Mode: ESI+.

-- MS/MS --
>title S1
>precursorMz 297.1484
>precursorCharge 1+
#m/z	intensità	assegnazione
81.0704	246	C6H9+
93.0703	173	C7H9+
105.0702	132	C8H9+
109.0651	167	C7H9O+
119.0857	114	C9H11+
121.1013	164
123.0442	214	C7H7O2+
133.0649	103	C9H9O+
133.1012	109
137.0233	149	C7H5O3+
137.0597	297	C8H9O2+
145.1012	249
146.1090	107	C11H14+•
149.0597	108	C9H9O2+
157.1012	120	C12H13+
159.0804	124	C11H11O+
159.1168	268	C12H15+
161.0596	109	C10H9O2+
161.0960	108	C11H13O+
173.0960	176	C12H13O+
174.1038	109	C12H14O+•
177.0547	102	C10H9O3+
185.0961	117	C13H13O+
187.1117	1000	C13H15O+
189.0546	163	C11H9O3+
200.1195	350	C14H16O+•
213.0910	182	C14H13O2+ (loss of C5H8O)
215.1066	123	C14H15O2+ (loss of C5H6O)
236.1194	134	C17H16O+•
237.1274	121	C17H17O+ (loss of C2H4O2)
241.0859	107	C15H13O3+ (loss of C4H8)
251.1429	372	C18H19O+ (loss of CH2O2)
255.1379	198	C17H19O2+ (loss of C2H2O)
269.1537	151	C18H21O2+ (loss of CO)
279.1377	311	C19H19O2+ (loss of H2O)
297.1491	947	precursor
Result: The ion is C19H21O3+. Confidence 1.00. Retention time: 514 s.

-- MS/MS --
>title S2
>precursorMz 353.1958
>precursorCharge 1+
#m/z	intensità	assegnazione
81.0704	299	C6H9+
83.0497	73	C5H7O+
85.0653	86	C5H9O+
95.0495	63	C6H7O+
95.0859	185	C7H11+
97.0652	73	C6H9O+
99.0445	77	C5H7O2+
99.0808	141	C6H11O+
107.0858	60	C8H11+
109.0650	53	C7H9O+
119.0857	62	C9H11+
121.0649	77	C8H9O+
121.1013	66
123.0806	177
127.0754	54	C7H11O2+
135.0804	53
141.0909	124	C8H13O2+
145.1011	65
149.0961	61
159.1166	64	C12H15+
161.0960	59	C11H13O+
169.0859	53	C9H13O3+
177.0909	63	C11H13O2+
187.1117	55	C13H15O+
201.1273	105	C14H17O+
215.1429	71	C15H19O+
217.1222	95	C14H17O2+
219.1378	97	C14H19O2+
235.1327	1000	C14H19O3+
257.1534	141	C17H21O2+ (loss of C2H8O4)
261.1482	107	C16H21O3+ (loss of C3H8O3)
275.1638	95	C17H23O3+ (loss of C2H6O3)
279.1586	58	C16H23O4+ (loss of C3H6O2)
317.1740	54	C19H25O4+ (loss of 2 H2O)
335.1850	189	C19H27O5+ (loss of H2O)
353.1967	108	precursor
Result: Likely formula C19H28O6 ([M+H]+, ion C19H29O6+). Confidence 0.85. Retention time: 514 s.

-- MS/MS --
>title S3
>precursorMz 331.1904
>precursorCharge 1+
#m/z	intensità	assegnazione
83.0496	159	C5H7O+
91.0546	123	C7H7+
95.0495	169	C6H7O+
105.0701	106	C8H9+
107.0858	310	C8H11+
109.0650	162	C7H9O+
117.0701	118	C9H9+
119.0856	142	C9H11+
121.1013	125
123.0805	147
129.0546	239	C6H9O3+
135.0804	1000
137.0960	107	C9H13O+
145.1011	118
147.0803	160	C10H11O+
149.0960	406
155.0702	362	C8H11O3+
159.0804	151	C11H11O+
159.1167	154	C12H15+
161.0959	125	C11H13O+
163.0752	521	C10H11O2+
165.0909	128	C10H13O2+
173.0960	121	C12H13O+
177.0908	174	C11H13O2+
187.1116	329	C13H15O+
189.1273	132	C13H17O+
201.1272	251	C14H17O+
215.1068	109	C14H15O2+
215.1424	114	C15H19O+
217.1221	233	C14H17O2+
225.1272	187	C16H17O+
243.1376	515	C16H19O2+ (loss of C4H8O2)
253.1584	166	C18H21O+ (loss of C2H6O3)
271.1687	416	C18H23O2+ (loss of C2H4O2)
299.1639	195	C19H23O3+ (loss of CH4O)
331.1896	816	precursor
Result: The ion is C20H27O4+. Confidence 1.00. Retention time: 515 s.

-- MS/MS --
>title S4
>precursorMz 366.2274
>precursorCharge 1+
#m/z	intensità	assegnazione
83.0496	57	C5H7O+
93.0702	57	C7H9+
101.0599	107	C5H9O2+
121.0648	479	C8H9O+
121.1011	47
127.0753	69	C7H11O2+
129.0546	434	C6H9O3+
135.0803	221
139.0751	51	C8H11O2+
149.0959	177
159.1166	72	C12H15+
163.1114	47	C11H15O+
187.1115	207	C13H15O+
191.1064	79	C12H15O2+
195.1013	490	C11H15O3+
201.1270	98	C14H17O+
203.1427	58	C14H19O+
205.1220	756	C13H17O2+
215.1064	67
225.1271	84
243.1015	44
243.1375	237
253.1582	111	C18H21O+
271.1687	403	C18H23O2+ (loss of C2H9NO3)
289.1792	107	C18H25O3+ (loss of C2H7NO2)
299.1636	266	C19H23O3+ (loss of CH9NO2)
317.1741	189	C19H25O4+ (loss of CH7NO)
331.1897	1000	C20H27O4+ (loss of H2O + NH3)
349.2005	60	C20H29O5+ (loss of NH3)
Result: The ion is C20H32NO5+. Confidence 0.97. Retention time: 515 s.

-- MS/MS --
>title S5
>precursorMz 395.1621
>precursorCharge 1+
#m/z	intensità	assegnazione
83.0481	235
95.0479	250
97.0271	227
107.0841	185
109.0634	176
109.0998	151
119.0840	152
123.0788	171
135.0805	349
137.0961	155	C9H13O+
145.1012	231
149.0961	170
153.0909	178	C9H13O2+
159.0804	162	C11H11O+
161.0960	151	C11H13O+
173.0960	386	C12H13O+
175.0753	291	C11H11O2+
187.1116	221	C13H15O+
197.0962	169	C14H13O+
211.1121	151	C15H15O+
223.1121	193
225.0910	167
230.1298	215	C15H18O2+•
248.1188	193	C18H16O+•
253.0851	158
263.1428	479	C19H19O+
267.1378	215	C18H19O2+
276.1144	385
281.1534	363	C19H21O2+
289.0624	554
291.1378	638	C20H19O2+
294.1248	742
309.1483	1000	C20H21O3+ (loss of CH7ClO2)
327.1150	155	C20H20ClO2+ (loss of CH8O3)
327.1593	199	C20H23O4+ (loss of CH5ClO)
345.1259	522	C20H22ClO3+ (loss of CH6O2)
Result: Likely formula C21H27ClO5 ([M+H]+, ion C21H28ClO5+). Confidence 0.90. Retention time: 516 s.
Chance of each structure for C21H27ClO5 [M+H]+: 16% COC1C23OC2CC2C4=C(CCC2(C)C3=CC(Cl)C1(O)C(C)C)C(=O)OC4 | 84% something else

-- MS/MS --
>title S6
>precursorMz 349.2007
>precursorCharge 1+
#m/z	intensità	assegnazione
83.0496	134	C5H7O+
91.0546	103	C7H7+
93.0702	117	C7H9+
95.0495	129	C6H7O+
107.0857	271	C8H11+
109.0649	141	C7H9O+
113.0599	115	C6H9O2+
117.0699	110	C9H9+
119.0856	104	C9H11+
121.0648	510	C8H9O+
123.0804	143
129.0546	345	C6H9O3+
135.0803	1000
145.1010	103
147.0802	123	C10H11O+
149.0959	233
155.0702	184	C8H11O3+
159.0802	145	C11H11O+
161.0959	106	C11H13O+
163.0751	604	C10H11O2+
165.0908	148	C10H13O2+
173.0959	114	C12H13O+
177.0908	153	C11H13O2+
187.1115	184	C13H15O+
189.0908	134	C12H13O2+
189.1270	100	C13H17O+
191.1063	102	C12H15O2+
195.1013	336	C11H15O3+
201.1271	158	C14H17O+
205.1220	521	C13H17O2+
215.1425	105	C15H19O+
217.1219	167	C14H17O2+
243.1375	457	C16H19O2+
271.1686	277	C18H23O2+ (loss of C2H6O3)
299.1636	145	C19H23O3+ (loss of CH6O2)
331.1895	363	C20H27O4+ (loss of H2O)
Result: The ion is C20H29O5+. Confidence 1.00. Retention time: 516 s.

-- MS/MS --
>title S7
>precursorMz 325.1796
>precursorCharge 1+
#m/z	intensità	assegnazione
83.0496	82	C5H7O+
93.0703	61	C7H9+
97.0287	402	C5H5O2+
105.0701	84	C8H9+
107.0858	67	C8H11+
119.0856	101	C9H11+
121.1012	73
131.0855	71	C10H11+
143.0854	138	C11H11+
144.0932	61
145.1011	79
149.0960	74
157.1010	102	C12H13+
159.0803	79	C11H11O+
169.1006	94	C13H13+
171.0802	257	C12H11O+
171.1165	79	C13H15+
172.0880	1000	C12H12O+•
173.0959	114	C12H13O+
181.1009	115	C14H13+
195.1166	305	C15H15+
197.1323	76	C15H17+
207.1166	147	C16H15+
209.1323	116	C16H17+
213.1271	89	C15H17O+
221.1323	74	C17H17+
223.1116	189	C16H15O+
225.1270	78	C16H17O+
228.1505	70
237.1634	88	C18H21+ (loss of C3H4O3)
241.1219	78	C16H17O2+ (loss of C5H8O)
251.1064	68	C17H15O2+ (loss of C4H10O)
269.1168	146	C17H17O3+ (loss of C4H8)
279.1739	163	C20H23O+ (loss of CH2O2)
307.1691	78	C21H23O2+ (loss of H2O)
325.1797	245	precursor
Result: The ion is C21H25O3+. Confidence 0.99. Retention time: 517 s.

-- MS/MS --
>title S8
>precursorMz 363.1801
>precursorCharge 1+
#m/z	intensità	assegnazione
83.0496	727	C5H7O+
93.0703	269	C7H9+
95.0495	456	C6H7O+
97.0652	476	C6H9O+
107.0858	519	C8H11+
109.0650	430	C7H9O+
109.1014	266	C8H13+
119.0857	298	C9H11+
121.0649	548	C8H9O+
123.0805	247
127.0754	322	C7H11O2+
135.0804	1000
137.0597	248	C8H9O2+
139.0753	554	C8H11O2+
147.0803	328	C10H11O+
149.0596	291	C9H9O2+
153.0908	304	C9H13O2+
159.0803	291	C11H11O+
163.0751	811	C10H11O2+
171.1014	290	C9H15O3+
177.0909	272	C11H13O2+
181.0859	745	C10H13O3+
197.0960	453	C14H13O+
199.0959	329	C10H15O4+
199.1118	501	C14H15O+
209.0962	265
213.1271	315	C15H17O+
217.1220	426	C14H17O2+
225.0909	373
227.1064	419	C15H15O2+
233.0728	261
281.1533	301	C19H21O2+ (loss of CH6O4)
285.1484	371	C18H21O3+ (loss of C2H6O3)
309.1479	505	C20H21O3+ (loss of 3 H2O)
345.1689	881	C20H25O5+ (loss of H2O)
363.1783	450	precursor
Result: Likely formula C20H26O6 ([M+H]+, ion C20H27O6+). Confidence 0.85. Retention time: 517 s.

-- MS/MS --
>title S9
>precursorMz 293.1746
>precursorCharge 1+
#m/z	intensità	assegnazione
85.0653	639	C5H9O+
91.0547	131	C7H7+
93.0703	199	C7H9+
95.0496	236	C6H7O+
97.0652	203	C6H9O+
105.0702	272	C8H9+
107.0858	451	C8H11+
113.0599	395	C6H9O2+
115.0755	221	C6H11O2+
119.0857	288	C9H11+
121.0649	137	C8H9O+
121.1013	182
123.0806	175
131.0855	190	C10H11+
133.1012	301
135.0804	1000
143.0855	175	C11H11+
145.1011	201
147.0804	147	C10H11O+
149.0960	253
157.1011	216	C12H13+
159.1168	140	C12H15+
161.0960	312	C11H13O+
165.0909	136	C10H13O2+
173.0961	141	C12H13O+
175.1117	310	C12H15O+
185.0960	133
193.0857	147	C11H13O3+
201.1273	138	C14H17O+ (loss of C3H8O3)
203.1064	249	C13H15O2+ (loss of C4H10O2)
219.1373	180	C14H19O2+ (loss of C3H6O2)
235.1316	283
243.1377	156	C16H19O2+ (loss of CH6O2)
261.1483	420	C16H21O3+ (loss of CH4O)
275.1638	312	C17H23O3+ (loss of H2O)
293.1754	230	precursor
Result: The ion is C17H25O4+. Confidence 1.00. Retention time: 519 s.

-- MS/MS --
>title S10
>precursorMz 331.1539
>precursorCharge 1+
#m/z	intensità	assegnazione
83.0497	294	C5H7O+
91.0547	162	C7H7+
95.0495	296	C6H7O+
105.0702	160	C8H9+
107.0858	406	C8H11+
109.0651	238	C7H9O+
109.1014	181	C8H13+
113.0599	192	C6H9O2+
117.0701	142	C9H9+
119.0856	300	C9H11+
123.0806	179
131.0855	175	C10H11+
133.1012	127
135.0804	1000
137.0597	468	C8H9O2+
137.0960	143	C9H13O+
145.1011	141
147.0804	360	C10H11O+
149.0961	210
155.0702	679	C8H11O3+
159.0804	212	C11H11O+
161.0959	227	C11H13O+
163.0752	714	C10H11O2+
165.0909	201	C10H13O2+
173.0960	181	C12H13O+
175.0753	153	C11H11O2+
177.0909	291	C11H13O2+
189.0909	151	C12H13O2+
189.1272	224	C13H17O+
201.1273	139	C14H17O+
217.1221	483	C14H17O2+
243.1376	311	C16H19O2+ (loss of C3H4O3)
271.1322	128	C17H19O3+ (loss of C2H4O2)
285.1477	134	C18H21O3+ (loss of CH2O2)
313.1423	196
331.1526	318	precursor
Result: The ion is C19H23O5+. Confidence 1.00. Retention time: 522 s.

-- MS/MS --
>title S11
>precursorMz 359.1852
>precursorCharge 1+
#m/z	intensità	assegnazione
95.0495	85	C6H7O+
101.0600	55	C5H9O2+
109.0650	43	C7H9O+
121.0284	42	C7H5O2+
121.1012	47
123.0441	46	C7H7O2+
137.0596	44	C8H9O2+
137.0959	58	C9H13O+
149.0959	46
151.0752	88	C9H11O2+
151.1115	68	C10H15O+
153.1272	47	C10H17O+
173.0959	47	C12H13O+
179.0701	268	C10H11O3+
191.1064	59	C12H15O2+
195.1168	40	C15H15+
199.1114	48	C14H15O+
213.1271	47	C15H17O+
215.1065	43	C14H15O2+
223.1116	54	C16H15O+
239.1427	106	C17H19O+
245.1532	1000	C16H21O2+
255.1374	116	C17H19O2+
267.1738	46	C19H23O+ (loss of C2H4O4)
271.1688	51	C18H23O2+ (loss of C3H4O3)
295.1688	40	C20H23O2+ (loss of CH2O2 + H2O)
299.1378	42
313.1793	366	C20H25O3+ (loss of CH2O2)
331.1898	480	C20H27O4+ (loss of CO)
359.1841	132	precursor
Result: The ion is C21H27O5+. Confidence 1.00. Retention time: 524 s.

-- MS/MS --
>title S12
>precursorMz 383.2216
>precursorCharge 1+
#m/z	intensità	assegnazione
83.0497	301	C5H7O+
93.0703	214	C7H9+
95.0496	818	C6H7O+
105.0702	216	C8H9+
107.0858	327	C8H11+
109.0650	397	C7H9O+
109.1014	525	C8H13+
119.0857	327	C9H11+
121.0649	296	C8H9O+
121.1013	284
123.0805	301
133.1011	259
135.0804	434
137.0597	477	C8H9O2+
137.0960	198	C9H13O+
143.0854	240	C11H11+
145.1011	323
147.0803	285	C10H11O+
149.0960	381
151.0753	224	C9H11O2+
153.0909	279	C9H13O2+
157.1011	270	C12H13+
159.0804	238	C11H11O+
161.0960	245	C11H13O+
171.1167	250	C13H15+
173.0960	285	C12H13O+
177.0910	222	C11H13O2+
187.1116	326	C13H15O+
189.1273	431	C13H17O+
199.1116	273	C14H15O+
205.1220	205	C13H17O2+
231.1375	221	C15H19O2+
283.1690	495	C19H23O2+
325.1793	240	C21H25O3+ (loss of C3H6O)
365.2108	425	C24H29O3+ (loss of H2O)
383.2221	1000	precursor
Result: The ion is C24H31O4+. Confidence 1.00. Retention time: 524 s.

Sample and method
Source given for the study: Bacillariophyta
Instrument: Q Exactive
Preparation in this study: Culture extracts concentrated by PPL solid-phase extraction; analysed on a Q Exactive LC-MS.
Run details: extract: PPL solid-phase extraction
Dataset: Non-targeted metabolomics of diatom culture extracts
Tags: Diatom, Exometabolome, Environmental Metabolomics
